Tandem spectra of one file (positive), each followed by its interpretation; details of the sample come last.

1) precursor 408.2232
mass 101.0598, intensity 48, label C5H9O2+ / mass 111.0441, intensity 98, label C6H7O2+ / mass 129.0547, intensity 63 / mass 155.0704, intensity 123, label C8H11O3+ / mass 173.0810, intensity 1000, label C8H13O4+ /
mass 245.1386, intensity 121, label C12H21O5+ / mass 373.1877, intensity 57
Likely formula C18H30O9 ([M+NH4]+, ion C18H34NO9+). (p = 0.98). Retention time: 6.6 min.
Structure candidates for C18H30O9 [M+NH4]+, most likely first: 13% O=C(O)CCCCC(=O)OCCCCOC(=O)CCCCC(=O)OCCO (in silico); 87% not listed

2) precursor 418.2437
mass 83.0493, intensity 63, label C5H7O+ / mass 100.0757, intensity 177 / mass 101.0597, intensity 254, label C5H9O2+ / mass 111.0441, intensity 704, label C6H7O2+ / mass 128.0706, intensity 527 /
mass 129.0546, intensity 596 / mass 147.0652, intensity 293 / mass 183.1016, intensity 280, label C10H15O3+ / mass 200.1282, intensity 76, label C10H18NO3+ / mass 201.1121, intensity 1000, label C10H17O4+ /
mass 255.1592, intensity 52, label C14H23O4+ / mass 328.1757, intensity 97, label C16H26NO6+ (loss of C4H10O2) / mass 329.1597, intensity 99, label C16H25O7+ (loss of C4H11NO) / mass 401.2173, intensity 234, label C20H33O8+ (loss of NH3)
The ion is C20H36NO8+. (p = 1.00). Retention time: 6.6 min.

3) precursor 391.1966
mass 101.0598, intensity 80, label C5H9O2+ / mass 111.0442, intensity 128, label C6H7O2+ / mass 129.0547, intensity 77 / mass 149.0235, intensity 171, label C8H5O3+ / mass 155.0704, intensity 164, label C8H11O3+ /
mass 173.0811, intensity 1000, label C8H13O4+ / mass 245.1385, intensity 92, label C12H21O5+ / mass 371.1288, intensity 40
The ion is C18H31O9+. (p = 1.00). Retention time: 6.6 min.

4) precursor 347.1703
mass 83.0491, intensity 105, label C5H7O+ / mass 101.0596, intensity 582, label C5H9O2+ / mass 111.0439, intensity 1000, label C6H7O2+ / mass 129.0544, intensity 897 / mass 147.0649, intensity 500 /
mass 183.1013, intensity 182, label C10H15O3+ / mass 201.1117, intensity 911, label C10H17O4+
Likely formula C16H26O8 ([M+H]+, ion C16H27O8+). (p = 0.92). Retention time: 6.6 min.
Structure candidates for C16H26O8 [M+H]+, most likely first: 42% 6-[4-(5-carboxypentanoyloxy)butoxy]-6-oxohexanoic acid, O=C(O)CCCCC(=O)OCCCCOC(=O)CCCCC(=O)O; 15% 6-[3-(5-carboxypentanoyloxy)butoxy]-6-oxohexanoic acid, CC(CCOC(=O)CCCCC(=O)O)OC(=O)CCCCC(=O)O; 5% CC(COC(=O)CCCCC(=O)O)COC(=O)CCCCC(=O)O; 38% not listed

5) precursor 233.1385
mass 83.0493, intensity 178, label C5H7O+ / mass 97.0648, intensity 119, label C6H9O+ / mass 101.0597, intensity 86, label C5H9O2+ / mass 111.0441, intensity 1000, label C6H7O2+ / mass 115.0754, intensity 809, label C6H11O2+ /
mass 129.0546, intensity 457 / mass 143.0703, intensity 896, label C7H11O3+ (loss of C4H10O2) / mass 161.0809, intensity 830, label C7H13O4+ (loss of C4H8O)
Likely formula C11H20O5 ([M+H]+, ion C11H21O5+). (p = 1.00). Retention time: 6.6 min.
Structure candidates for C11H20O5 [M+H]+, most likely first: 15% 6-O-(4-hydroxybutyl) 1-O-methyl hexanedioate, COC(=O)CCCCC(=O)OCCCCO; 15% 7-(4-hydroxybutoxy)-7-oxoheptanoic acid, O=C(O)CCCCCC(=O)OCCCCO; 3% neopentyl glycol adipate, CC(C)(CO)COC(=O)CCCCC(=O)O; 67% not listed

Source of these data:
Source given for the study: environmental samples
Acquired on: Q Exactive
Study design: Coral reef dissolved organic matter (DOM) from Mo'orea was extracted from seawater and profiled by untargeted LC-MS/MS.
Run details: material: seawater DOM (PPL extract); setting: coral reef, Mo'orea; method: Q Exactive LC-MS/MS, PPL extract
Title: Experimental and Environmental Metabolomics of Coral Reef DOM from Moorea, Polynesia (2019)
